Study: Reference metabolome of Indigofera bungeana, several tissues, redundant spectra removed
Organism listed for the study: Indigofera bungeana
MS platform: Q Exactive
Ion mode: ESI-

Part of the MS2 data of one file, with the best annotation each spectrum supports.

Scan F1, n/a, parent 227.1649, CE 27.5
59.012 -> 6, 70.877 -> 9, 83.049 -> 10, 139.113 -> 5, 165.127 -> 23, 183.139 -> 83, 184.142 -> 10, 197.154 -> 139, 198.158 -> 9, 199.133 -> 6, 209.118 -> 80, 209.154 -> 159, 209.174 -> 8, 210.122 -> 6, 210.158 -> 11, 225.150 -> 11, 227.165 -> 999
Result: The ion is C13H23O3-. Estimated probability 1.00.
Annotated peaks: 183.139 = C11H19O2- | 197.154 = C12H21O2- | 209.154 = C13H21O2- | 227.165 = C13H23O3- (precursor)

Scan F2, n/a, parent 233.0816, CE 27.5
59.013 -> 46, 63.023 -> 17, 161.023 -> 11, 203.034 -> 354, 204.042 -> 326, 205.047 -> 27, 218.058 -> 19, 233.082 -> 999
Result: Ion C13H13O4-, likely [M-H]- of C13H14O4; structure open. Likely class: Benzopyrans. Estimated probability 0.99.
Annotated peaks: 203.034 = C11H7O4- | 204.042 = C11H8O4-• | 233.082 = C13H13O4- (precursor)
Structure candidates for C13H14O4 [M-H]-, most likely first: 2-[(2S)-butan-2-yl]-5,7-dihydroxychromen-4-one, CCC(C)c1cc(=O)c2c(O)cc(O)cc2o1, p=0.24 | 4-butan-2-yl-6,7-dihydroxychromen-2-one, CCC(C)c1cc(=O)oc2cc(O)c(O)cc12, p=0.12 | COc1cc2c(c3c1C(=O)CC(C)O3)CCO2, p=0.09 | CCC(C)c1cc(=O)c2cc(O)cc(O)c2o1, p=0.04 | something else, p=0.51

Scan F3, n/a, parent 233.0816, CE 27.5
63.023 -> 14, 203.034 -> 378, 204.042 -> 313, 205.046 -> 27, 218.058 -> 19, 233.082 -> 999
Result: Ion C13H13O4-, likely [M-H]- of C13H14O4; structure open. Estimated probability 0.99.
Annotated peaks: 203.034 = C11H7O4- | 204.042 = C11H8O4-• | 233.082 = C13H13O4- (precursor)
Structure candidates for C13H14O4 [M-H]-, most likely first: 2-[(2S)-butan-2-yl]-5,7-dihydroxychromen-4-one, CCC(C)c1cc(=O)c2c(O)cc(O)cc2o1, p=0.24 | 4-butan-2-yl-6,7-dihydroxychromen-2-one, CCC(C)c1cc(=O)oc2cc(O)c(O)cc12, p=0.12 | COc1cc2c(c3c1C(=O)CC(C)O3)CCO2, p=0.09 | CCC(C)c1cc(=O)c2cc(O)cc(O)c2o1, p=0.04 | something else, p=0.51

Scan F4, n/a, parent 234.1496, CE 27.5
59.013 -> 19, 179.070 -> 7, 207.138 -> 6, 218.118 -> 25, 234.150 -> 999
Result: Ion C14H20NO2-, likely [M-H]- of C14H21NO2; structure open. Likely class: Benzene and substituted derivatives. Estimated probability 0.98.
Annotated peaks: 207.138 = C13H19O2- | 218.118 = C13H16NO2- | 234.150 = C14H20NO2- (precursor)
Structure candidates for C14H21NO2 [M-H]-, most likely first: 2,6-ditert-butyl-4-nitrosophenol, CC(C)(C)c1cc(N=O)cc(C(C)(C)C)c1O, p=0.20 | something else, p=0.80

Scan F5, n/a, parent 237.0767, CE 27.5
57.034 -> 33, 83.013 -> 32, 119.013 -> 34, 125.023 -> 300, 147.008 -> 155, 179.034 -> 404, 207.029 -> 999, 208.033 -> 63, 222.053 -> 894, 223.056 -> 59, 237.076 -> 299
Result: The ion is C12H13O5-. Estimated probability 1.00.
Annotated peaks: 179.034 = C9H7O4- | 207.029 = C10H7O5- | 222.053 = C11H10O5-• | 237.076 = C12H13O5- (precursor)

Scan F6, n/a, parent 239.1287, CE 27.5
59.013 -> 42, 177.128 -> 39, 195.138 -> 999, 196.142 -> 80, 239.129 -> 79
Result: Ion C13H19O4-, likely [M-H]- of C13H20O4; structure open. Estimated probability 0.98.
Annotated peaks: 195.138 = C12H19O2- | 239.129 = C13H19O4- (precursor)

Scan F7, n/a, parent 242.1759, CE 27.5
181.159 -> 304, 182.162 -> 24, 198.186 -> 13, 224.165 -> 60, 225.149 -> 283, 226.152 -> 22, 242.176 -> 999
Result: Ion C13H24NO3-, likely [M-H]- of C13H25NO3; structure open. Likely class: Fatty Acyls. Estimated probability 0.99.
Annotated peaks: 181.159 = C12H21O- | 198.186 = C12H24NO- | 224.165 = C13H22NO2- | 225.149 = C13H21O3- | 242.176 = C13H24NO3- (precursor)
Structure candidates for C13H25NO3 [M-H]-, most likely first: 13-amino-13-oxotridecanoic acid, NC(=O)CCCCCCCCCCCC(=O)O (in silico), p=0.17 | something else, p=0.83

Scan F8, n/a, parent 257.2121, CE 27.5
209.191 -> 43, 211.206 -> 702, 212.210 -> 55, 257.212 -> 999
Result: The ion is C15H29O3-. Likely class: Fatty Acyls. Estimated probability 1.00.
Annotated peaks: 209.191 = C14H25O- | 211.206 = C14H27O- | 257.212 = C15H29O3- (precursor)

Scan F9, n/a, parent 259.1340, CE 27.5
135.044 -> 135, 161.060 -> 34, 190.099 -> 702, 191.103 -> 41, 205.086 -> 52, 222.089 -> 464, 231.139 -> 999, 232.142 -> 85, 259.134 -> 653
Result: The ion is C16H19O3-. Estimated probability 0.98.
Annotated peaks: 190.099 = C12H14O2-• | 205.086 = C12H13O3- | 231.139 = C15H19O2- | 259.134 = C16H19O3- (precursor)

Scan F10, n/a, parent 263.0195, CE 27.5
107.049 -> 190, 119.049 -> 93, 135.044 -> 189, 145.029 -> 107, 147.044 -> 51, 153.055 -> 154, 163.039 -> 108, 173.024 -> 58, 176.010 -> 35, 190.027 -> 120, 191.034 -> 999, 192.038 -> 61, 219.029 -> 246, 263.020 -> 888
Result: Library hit: Purpurogallin-4-carboxylic acid; C12H8O7; [M-H]-; O=C(O)c1cc(=O)c(O)c2c(O)c(O)c(O)cc2c1. Belongs to Tropones.
Annotated peaks: 163.039 = C9H7O3- | 190.027 = C10H6O4-• | 191.034 = C10H7O4- | 219.029 = C11H7O5- | 263.020 = C12H7O7- (precursor)

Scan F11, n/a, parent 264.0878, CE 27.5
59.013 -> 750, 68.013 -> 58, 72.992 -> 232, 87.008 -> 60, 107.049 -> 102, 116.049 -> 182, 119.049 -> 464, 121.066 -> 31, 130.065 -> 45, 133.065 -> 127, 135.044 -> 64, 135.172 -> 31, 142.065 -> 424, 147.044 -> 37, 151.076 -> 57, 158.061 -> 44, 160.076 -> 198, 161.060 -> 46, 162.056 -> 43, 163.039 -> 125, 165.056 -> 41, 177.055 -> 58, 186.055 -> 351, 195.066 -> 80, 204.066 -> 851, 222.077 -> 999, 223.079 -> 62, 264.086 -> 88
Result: The ion is C13H14NO5-. Estimated probability 0.91.
Annotated peaks: 133.065 = C9H9O- | 135.044 = C8H7O2- | 142.065 = C10H8N- | 151.076 = C9H11O2- | 158.061 = C10H8NO- | 162.056 = C9H8NO2- | 163.039 = C9H7O3- | 165.056 = C9H9O3- | 177.055 = C10H9O3- | 186.055 = C11H8NO2- | 195.066 = C10H11O4- | 204.066 = C11H10NO3- | 222.077 = C11H12NO4- | 264.086 = C13H14NO5- (precursor)

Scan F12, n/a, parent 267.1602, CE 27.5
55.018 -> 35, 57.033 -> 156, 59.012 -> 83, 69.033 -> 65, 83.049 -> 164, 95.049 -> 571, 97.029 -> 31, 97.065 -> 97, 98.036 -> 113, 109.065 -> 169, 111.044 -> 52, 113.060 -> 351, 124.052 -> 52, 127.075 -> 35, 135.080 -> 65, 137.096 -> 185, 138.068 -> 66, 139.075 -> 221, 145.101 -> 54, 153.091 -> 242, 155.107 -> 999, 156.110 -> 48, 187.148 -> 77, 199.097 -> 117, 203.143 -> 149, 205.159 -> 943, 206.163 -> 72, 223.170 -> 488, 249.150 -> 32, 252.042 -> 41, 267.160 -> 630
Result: Ion C15H23O4-, likely [M-H]- of C15H24O4; structure open. Likely class: Prenol lipids. Estimated probability 1.00.
Annotated peaks: 153.091 = C9H13O2- | 155.107 = C9H15O2- | 187.148 = C14H19- | 199.097 = C10H15O4- | 203.143 = C14H19O- | 205.159 = C14H21O- | 223.170 = C14H23O2- | 267.160 = C15H23O4- (precursor)
